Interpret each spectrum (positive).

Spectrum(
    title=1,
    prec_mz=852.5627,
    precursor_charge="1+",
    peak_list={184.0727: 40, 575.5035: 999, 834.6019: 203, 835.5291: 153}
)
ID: Fragments are those of a phosphatidylinositol. Mass fits PI 34:2, C43H79O13P, as [M+NH4]+. Observed at 5.4 min.
Peak assignments: 835.5291 = C43H80O13P+ (NH3 lost); 575.5035 = C37H67O4+

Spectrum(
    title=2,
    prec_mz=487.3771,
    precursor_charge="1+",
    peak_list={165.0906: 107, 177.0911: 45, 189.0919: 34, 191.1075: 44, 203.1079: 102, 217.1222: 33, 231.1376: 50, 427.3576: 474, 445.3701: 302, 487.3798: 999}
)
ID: Ion formula C31H51O4+; adduct and structure open. (p = 1.00). Observed at 4.8 min.
Peak assignments: 487.3798 = C31H51O4+ (precursor); 427.3576 = C29H47O2+ (C2H4O2 lost); 231.1376 = C15H19O2+; 217.1222 = C14H17O2+; 191.1075 = C12H15O2+; 189.0919 = C12H13O2+; 177.0911 = C11H13O2+; 165.0906 = C10H13O2+

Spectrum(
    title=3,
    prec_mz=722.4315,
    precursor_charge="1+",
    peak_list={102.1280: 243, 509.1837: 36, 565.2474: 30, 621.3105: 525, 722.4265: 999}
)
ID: Formula C41H52FN9O2 ([M+H]+), rings plus double bonds: 20. No structure assigned. Observed at 4.7 min.
Peak assignments: 722.4265 = C41H53FN9O2+ (precursor); 621.3105 = C35H38FN8O2+; 565.2474 = C31H30FN8O2+; 509.1837 = C27H22FN8O2+; 102.1280 = C6H16N+

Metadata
Method: positive mode QTOF lipidomics
Run type: pooled QC
Project: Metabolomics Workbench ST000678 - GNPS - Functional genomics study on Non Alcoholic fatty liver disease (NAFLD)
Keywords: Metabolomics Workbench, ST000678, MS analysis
